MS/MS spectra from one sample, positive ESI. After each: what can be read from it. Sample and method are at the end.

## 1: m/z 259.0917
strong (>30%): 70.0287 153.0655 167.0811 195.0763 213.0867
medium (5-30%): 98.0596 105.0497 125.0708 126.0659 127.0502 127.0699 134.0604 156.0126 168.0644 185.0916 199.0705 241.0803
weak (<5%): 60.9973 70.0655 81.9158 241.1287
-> Likely formula C10H14N2O6 ([M+H]+, ion C10H15N2O6+). Class: Carboxylic acids and derivatives. (p = 0.94). Eluted at 180 s.
Possible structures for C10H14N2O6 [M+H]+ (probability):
  O=C(O)CCC1N=C(O)C(CCC(=O)O)N=C1O, p=0.13
  none of these, p=0.87
Peak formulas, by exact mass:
  70.0287 = C3H4NO+
  98.0596 = C5H8NO+
  125.0708 = C6H9N2O+
  127.0502 = C5H7N2O2+
  134.0604 = C8H8NO+
  153.0655 = C7H9N2O2+
  167.0811 = C8H11N2O2+
  168.0644 = C8H10NO3+
  185.0916 = C8H13N2O3+
  195.0763 = C9H11N2O3+
  199.0705 = C8H11N2O4+
  213.0867 = C9H13N2O4+

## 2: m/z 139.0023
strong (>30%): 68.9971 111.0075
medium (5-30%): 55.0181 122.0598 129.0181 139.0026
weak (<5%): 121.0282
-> The ion is C6H3O4+. (p = 1.00). Eluted at 181 s.
Possible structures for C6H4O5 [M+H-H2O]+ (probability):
  2-hydroxy-6-oxopyran-4-carboxylic acid, O=C(O)c1cc(O)oc(=O)c1, p=0.05
  4-hydroxy-6-oxopyran-3-carboxylic acid, O=C(O)c1coc(=O)cc1O, p=0.05
  4-hydroxy-6-oxopyran-2-carboxylic acid, O=C(O)c1cc(O)cc(=O)o1, p=0.04
  none of these, p=0.86
Peak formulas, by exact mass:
  55.0181 = C3H3O+
  68.9971 = C3HO2+
  111.0075 = C5H3O3+
  139.0026 = C6H3O4+ precursor

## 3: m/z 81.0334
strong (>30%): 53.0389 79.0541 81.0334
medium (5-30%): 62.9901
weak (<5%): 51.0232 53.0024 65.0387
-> The ion is C5H5O+. (p = 0.97). Eluted at 182 s.
Peak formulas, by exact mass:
  53.0389 = C4H5+
  81.0334 = C5H5O+ precursor

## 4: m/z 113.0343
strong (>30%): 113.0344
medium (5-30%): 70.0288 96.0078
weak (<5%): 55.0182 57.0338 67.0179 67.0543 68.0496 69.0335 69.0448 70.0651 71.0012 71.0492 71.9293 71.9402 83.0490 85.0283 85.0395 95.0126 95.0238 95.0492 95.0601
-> C4H4N2O2, [M+H]+: Uracil or an isomer (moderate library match). O=c1cc[nH]c(=O)[nH]1. Belongs to Diazines. Eluted at 182 s.
Peak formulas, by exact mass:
  69.0448 = C3H5N2+
  70.0288 = C3H4NO+
  95.0238 = C4H3N2O+
  96.0078 = C4H2NO2+
  113.0344 = C4H5N2O2+ precursor

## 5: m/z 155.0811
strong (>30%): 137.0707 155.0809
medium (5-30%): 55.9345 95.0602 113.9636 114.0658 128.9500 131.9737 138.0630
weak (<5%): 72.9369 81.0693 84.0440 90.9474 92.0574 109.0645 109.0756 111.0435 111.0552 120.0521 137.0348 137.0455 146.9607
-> Likely formula C7H10N2O2 ([M+H]+, ion C7H11N2O2+). (p = 0.95). Eluted at 183 s.
Peak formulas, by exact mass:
  95.0602 = C5H7N2+
  137.0707 = C7H9N2O+
  155.0809 = C7H11N2O2+ precursor

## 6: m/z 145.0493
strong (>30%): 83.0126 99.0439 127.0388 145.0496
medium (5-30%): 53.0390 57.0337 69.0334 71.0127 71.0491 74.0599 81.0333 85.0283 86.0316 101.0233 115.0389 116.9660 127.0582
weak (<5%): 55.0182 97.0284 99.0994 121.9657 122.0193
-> The ion is C6H9O4+. (p = 1.00). Eluted at 183 s.
Peak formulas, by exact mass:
  53.0390 = C4H5+
  55.0182 = C3H3O+
  57.0337 = C3H5O+
  69.0334 = C4H5O+
  71.0127 = C3H3O2+
  71.0491 = C4H7O+
  81.0333 = C5H5O+
  83.0126 = C4H3O2+
  85.0283 = C4H5O2+
  97.0284 = C5H5O2+
  99.0439 = C5H7O2+
  101.0233 = C4H5O3+
  115.0389 = C5H7O3+
  127.0388 = C6H7O3+
  145.0496 = C6H9O4+ precursor

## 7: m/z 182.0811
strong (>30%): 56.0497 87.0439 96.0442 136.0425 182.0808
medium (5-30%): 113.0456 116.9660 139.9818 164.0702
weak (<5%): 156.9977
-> The ion is C9H12NO3+. (p = 0.98). Eluted at 196 s.
Possible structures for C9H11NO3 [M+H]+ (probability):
  4-(4-oxo-1-pyridinyl)butanoic acid, O=C(O)CCCn1ccc(=O)cc1, p=0.37
  O=C([O-])CCC[n+]1cccc(O)c1 (in silico), p=0.03
  none of these, p=0.60
Peak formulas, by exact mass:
  56.0497 = C3H6N+
  87.0439 = C4H7O2+
  96.0442 = C5H6NO+
  164.0702 = C9H10NO2+
  182.0808 = C9H12NO3+ precursor

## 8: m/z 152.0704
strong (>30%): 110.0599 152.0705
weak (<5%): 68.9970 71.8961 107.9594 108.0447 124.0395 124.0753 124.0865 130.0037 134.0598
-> The ion is C8H10NO2+. (p = 1.00). Eluted at 202 s.
Peak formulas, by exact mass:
  108.0447 = C6H6NO+
  110.0599 = C6H8NO+
  134.0598 = C8H8NO+
  152.0705 = C8H10NO2+ precursor

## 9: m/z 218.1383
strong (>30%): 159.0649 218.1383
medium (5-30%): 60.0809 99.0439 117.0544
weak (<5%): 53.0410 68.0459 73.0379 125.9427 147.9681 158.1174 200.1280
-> The ion is C10H20NO4+. (p = 1.00). Eluted at 205 s.
Peak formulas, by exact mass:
  60.0809 = C3H10N+
  99.0439 = C5H7O2+
  117.0544 = C5H9O3+
  158.1174 = C8H16NO2+
  159.0649 = C7H11O4+
  200.1280 = C10H18NO3+
  218.1383 = C10H20NO4+ precursor

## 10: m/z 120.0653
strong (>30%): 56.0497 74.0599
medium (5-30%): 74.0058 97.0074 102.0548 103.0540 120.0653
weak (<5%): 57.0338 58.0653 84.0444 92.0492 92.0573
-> The ion is C4H10NO3+. (p = 1.00). Eluted at 213 s.
Peak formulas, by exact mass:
  56.0497 = C3H6N+
  74.0599 = C3H8NO+
  84.0444 = C4H6NO+
  102.0548 = C4H8NO2+
  120.0653 = C4H10NO3+ precursor

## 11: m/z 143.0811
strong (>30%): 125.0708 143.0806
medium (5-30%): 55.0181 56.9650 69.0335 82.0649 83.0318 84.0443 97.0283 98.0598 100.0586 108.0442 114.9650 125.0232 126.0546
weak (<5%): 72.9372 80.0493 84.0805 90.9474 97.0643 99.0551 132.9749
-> The ion is C6H11N2O2+. (p = 1.00). Eluted at 214 s.
Peak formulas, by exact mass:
  55.0181 = C3H3O+
  69.0335 = C4H5O+
  80.0493 = C5H6N+
  82.0649 = C5H8N+
  84.0443 = C4H6NO+
  97.0283 = C5H5O2+
  98.0598 = C5H8NO+
  108.0442 = C6H6NO+
  125.0708 = C6H9N2O+
  126.0546 = C6H8NO2+
  143.0806 = C6H11N2O2+ precursor

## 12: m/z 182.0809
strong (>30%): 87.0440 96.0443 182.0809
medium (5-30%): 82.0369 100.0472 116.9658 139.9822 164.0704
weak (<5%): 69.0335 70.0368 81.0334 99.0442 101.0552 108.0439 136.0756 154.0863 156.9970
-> The ion is C9H12NO3+. (p = 0.98). Eluted at 217 s.
Possible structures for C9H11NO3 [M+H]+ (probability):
  4-(4-oxo-1-pyridinyl)butanoic acid, O=C(O)CCCn1ccc(=O)cc1, p=0.37
  O=C([O-])CCC[n+]1cccc(O)c1 (in silico), p=0.03
  none of these, p=0.60
Peak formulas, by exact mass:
  69.0335 = C4H5O+
  81.0334 = C5H5O+
  87.0440 = C4H7O2+
  96.0443 = C5H6NO+
  164.0704 = C9H10NO2+
  182.0809 = C9H12NO3+ precursor

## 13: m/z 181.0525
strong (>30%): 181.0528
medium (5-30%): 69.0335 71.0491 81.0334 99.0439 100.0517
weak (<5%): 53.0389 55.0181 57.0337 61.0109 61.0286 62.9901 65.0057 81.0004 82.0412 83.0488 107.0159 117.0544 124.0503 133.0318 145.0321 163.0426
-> The ion is C6H13O4S+. (p = 0.94). Eluted at 219 s.
Peak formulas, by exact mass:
  53.0389 = C4H5+
  55.0181 = C3H3O+
  57.0337 = C3H5O+
  61.0109 = C2H5S+
  61.0286 = C2H5O2+
  62.9901 = CH3OS+
  65.0057 = CH5OS+
  69.0335 = C4H5O+
  71.0491 = C4H7O+
  81.0004 = CH5O2S+
  81.0334 = C5H5O+
  83.0488 = C5H7O+
  99.0439 = C5H7O2+
  107.0159 = C3H7O2S+
  117.0544 = C5H9O3+
  133.0318 = C5H9O2S+
  145.0321 = C6H9O2S+
  163.0426 = C6H11O3S+
  181.0528 = C6H13O4S+ precursor

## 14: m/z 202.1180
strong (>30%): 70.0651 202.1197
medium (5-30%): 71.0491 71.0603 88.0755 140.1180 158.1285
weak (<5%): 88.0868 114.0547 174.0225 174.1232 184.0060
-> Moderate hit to 2-Oxo-5-(3,3-dimethylguanidine-1-yl)pentanoic acid, CN(C)C(=N)NCCCC(=O)C(=O)O; C8H15N3O3 as [M+H]+. The formula is firmer than the structure. Eluted at 220 s.
Peak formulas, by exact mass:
  70.0651 = C4H8N+
  71.0603 = C3H7N2+
  88.0868 = C3H10N3+
  114.0547 = C5H8NO2+
  140.1180 = C7H14N3+
  158.1285 = C7H16N3O+
  174.1232 = C7H16N3O2+
  202.1197 = C8H16N3O3+ precursor

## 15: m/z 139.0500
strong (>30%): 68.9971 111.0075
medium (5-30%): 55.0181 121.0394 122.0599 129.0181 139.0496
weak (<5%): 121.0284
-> Likely formula C6H6N2O2 ([M+H]+, ion C6H7N2O2+). (p = 0.99). Eluted at 224 s.
Possible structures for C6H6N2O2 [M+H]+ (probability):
  2-aminonicotinic acid, Nc1ncccc1C(=O)O, p=0.11
  Urocanic acid, O=C(O)C=Cc1cnc[nH]1, p=0.11
  2-methanimidoyl-1H-pyrrole-3-carboxylic acid, N=Cc1[nH]ccc1C(=O)O, p=0.04
  1H-diazepine-4-carboxylic acid, O=C(O)C1=CC=CNN=C1, p=0.04
  1H-1,4-diazepine-6-carboxylic acid, O=C(O)C1=CNC=CN=C1, p=0.04
  none of these, p=0.66
Peak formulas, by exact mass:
  55.0181 = C3H3O+
  68.9971 = C3HO2+
  121.0394 = C6H5N2O+
  139.0496 = C6H7N2O2+ precursor

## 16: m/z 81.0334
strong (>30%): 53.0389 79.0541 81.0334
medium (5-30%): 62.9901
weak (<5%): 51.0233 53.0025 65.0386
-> The ion is C5H5O+. Possibly formed in the source. (p = 0.97). Eluted at 225 s.
Peak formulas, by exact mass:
  53.0389 = C4H5+
  81.0334 = C5H5O+ precursor

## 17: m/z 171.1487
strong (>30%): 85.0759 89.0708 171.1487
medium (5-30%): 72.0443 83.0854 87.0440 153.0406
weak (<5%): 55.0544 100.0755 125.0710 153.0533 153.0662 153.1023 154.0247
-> Likely formula C9H18N2O ([M+H]+, ion C9H19N2O+). (p = 0.99). Eluted at 228 s.
Possible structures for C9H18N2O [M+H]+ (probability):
  3-Cyclohexyl-1,1-dimethylurea, CN(C)C(=O)NC1CCCCC1, p=0.10
  none of these, p=0.90
Peak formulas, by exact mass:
  55.0544 = C4H7+
  72.0443 = C3H6NO+
  83.0854 = C6H11+
  85.0759 = C4H9N2+
  89.0708 = C3H9N2O+
  100.0755 = C5H10NO+
  171.1487 = C9H19N2O+ precursor

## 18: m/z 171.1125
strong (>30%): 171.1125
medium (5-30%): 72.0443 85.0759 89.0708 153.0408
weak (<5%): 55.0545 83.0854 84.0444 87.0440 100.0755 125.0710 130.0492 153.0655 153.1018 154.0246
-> The ion is C8H15N2O2+. (p = 0.99). Eluted at 229 s.
Peak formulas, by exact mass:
  55.0545 = C4H7+
  72.0443 = C3H6NO+
  83.0854 = C6H11+
  85.0759 = C4H9N2+
  87.0440 = C4H7O2+
  89.0708 = C3H9N2O+
  125.0710 = C6H9N2O+
  153.1018 = C8H13N2O+
  171.1125 = C8H15N2O2+ precursor

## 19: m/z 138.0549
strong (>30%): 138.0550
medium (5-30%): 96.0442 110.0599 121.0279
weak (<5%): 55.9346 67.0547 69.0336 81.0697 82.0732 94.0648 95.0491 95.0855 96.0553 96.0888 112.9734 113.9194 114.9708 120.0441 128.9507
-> The ion is C7H8NO2+. (p = 0.95). Eluted at 236 s.
Peak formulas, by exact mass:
  67.0547 = C5H7+
  69.0336 = C4H5O+
  94.0648 = C6H8N+
  95.0491 = C6H7O+
  96.0442 = C5H6NO+
  110.0599 = C6H8NO+
  120.0441 = C7H6NO+
  121.0279 = C7H5O2+
  138.0550 = C7H8NO2+ precursor

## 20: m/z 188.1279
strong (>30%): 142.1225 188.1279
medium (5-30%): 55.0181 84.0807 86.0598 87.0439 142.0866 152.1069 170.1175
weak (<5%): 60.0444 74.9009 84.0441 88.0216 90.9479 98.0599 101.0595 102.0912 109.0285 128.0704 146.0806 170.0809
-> Likely formula C9H17NO3 ([M+H]+, ion C9H18NO3+). Class: Carboxylic acids and derivatives. (p = 0.89). Eluted at 236 s.
Peak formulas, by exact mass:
  55.0181 = C3H3O+
  60.0444 = C2H6NO+
  84.0441 = C4H6NO+
  84.0807 = C5H10N+
  86.0598 = C4H8NO+
  87.0439 = C4H7O2+
  98.0599 = C5H8NO+
  101.0595 = C5H9O2+
  102.0912 = C5H12NO+
  128.0704 = C6H10NO2+
  142.0866 = C7H12NO2+
  142.1225 = C8H16NO+
  146.0806 = C6H12NO3+
  152.1069 = C9H14NO+
  170.1175 = C9H16NO2+
  188.1279 = C9H18NO3+ precursor

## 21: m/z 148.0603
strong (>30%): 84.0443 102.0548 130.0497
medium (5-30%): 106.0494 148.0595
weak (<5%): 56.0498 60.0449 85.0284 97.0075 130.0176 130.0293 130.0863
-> Level 2: glutamic acid | C5H9NO4 | [M+H]+ | NC(CCC(=O)O)C(=O)O. Belongs to Organic acids and derivatives > Carboxylic acids and derivatives. Eluted at 238 s.
Peak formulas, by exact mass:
  56.0498 = C3H6N+
  84.0443 = C4H6NO+
  85.0284 = C4H5O2+
  102.0548 = C4H8NO2+
  130.0497 = C5H8NO3+
  148.0595 = C5H10NO4+ precursor

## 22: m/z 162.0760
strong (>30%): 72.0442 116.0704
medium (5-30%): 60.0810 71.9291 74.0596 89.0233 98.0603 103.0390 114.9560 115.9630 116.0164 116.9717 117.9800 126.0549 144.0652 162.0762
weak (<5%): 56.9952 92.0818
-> Likely formula C6H11NO4 ([M+H]+, ion C6H12NO4+). Class: Carboxylic acids and derivatives. (p = 0.94). Eluted at 240 s.
Peak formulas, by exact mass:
  60.0810 = C3H10N+
  72.0442 = C3H6NO+
  74.0596 = C3H8NO+
  89.0233 = C3H5O3+
  98.0603 = C5H8NO+
  103.0390 = C4H7O3+
  116.0704 = C5H10NO2+
  126.0549 = C6H8NO2+
  144.0652 = C6H10NO3+
  162.0762 = C6H12NO4+ precursor

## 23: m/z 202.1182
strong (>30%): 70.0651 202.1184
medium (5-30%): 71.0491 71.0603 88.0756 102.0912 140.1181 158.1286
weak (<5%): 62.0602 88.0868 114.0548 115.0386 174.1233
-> [M+H]+ of C8H15N3O3. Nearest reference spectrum 2-Oxo-5-(3,3-dimethylguanidine-1-yl)pentanoic acid, CN(C)C(=N)NCCCC(=O)C(=O)O; the fit is partial, so an isomer is as likely. Eluted at 240 s.
Peak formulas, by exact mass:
  70.0651 = C4H8N+
  71.0603 = C3H7N2+
  88.0868 = C3H10N3+
  114.0548 = C5H8NO2+
  115.0386 = C5H7O3+
  140.1181 = C7H14N3+
  158.1286 = C7H16N3O+
  174.1233 = C7H16N3O2+
  202.1184 = C8H16N3O3+ precursor

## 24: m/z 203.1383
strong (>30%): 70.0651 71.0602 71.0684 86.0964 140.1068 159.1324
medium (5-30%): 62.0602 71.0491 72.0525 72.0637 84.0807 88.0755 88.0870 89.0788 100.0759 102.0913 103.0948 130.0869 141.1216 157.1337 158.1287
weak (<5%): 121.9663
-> Likely formula C9H18N2O3 ([M+H]+, ion C9H19N2O3+). Class: Carboxylic acids and derivatives. (p = 0.94). Eluted at 241 s.
Peak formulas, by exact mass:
  62.0602 = C2H8NO+
  70.0651 = C4H8N+
  71.0491 = C4H7O+
  71.0602 = C3H7N2+
  84.0807 = C5H10N+
  86.0964 = C5H12N+
  88.0755 = C4H10NO+
  100.0759 = C5H10NO+
  102.0913 = C5H12NO+
  130.0869 = C6H12NO2+
  140.1068 = C8H14NO+
  157.1337 = C8H17N2O+

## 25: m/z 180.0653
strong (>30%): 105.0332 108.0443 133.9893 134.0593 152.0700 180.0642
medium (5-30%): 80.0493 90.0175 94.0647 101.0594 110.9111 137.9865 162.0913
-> Likely formula C9H9NO3 ([M+H]+, ion C9H10NO3+). (p = 0.87). Eluted at 241 s.
Peak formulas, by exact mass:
  80.0493 = C5H6N+
  90.0175 = C2H4NO3+
  94.0647 = C6H8N+
  105.0332 = C7H5O+
  108.0443 = C6H6NO+
  134.0593 = C8H8NO+
  152.0700 = C8H10NO2+
  180.0642 = C9H10NO3+ precursor

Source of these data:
Species: Homo sapiens
Material: urine
Treatment: nonsmokers
Method: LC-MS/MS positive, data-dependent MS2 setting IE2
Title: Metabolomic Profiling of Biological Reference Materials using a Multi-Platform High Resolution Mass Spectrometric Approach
Keywords: Metabolomics, Biofluid
Accession: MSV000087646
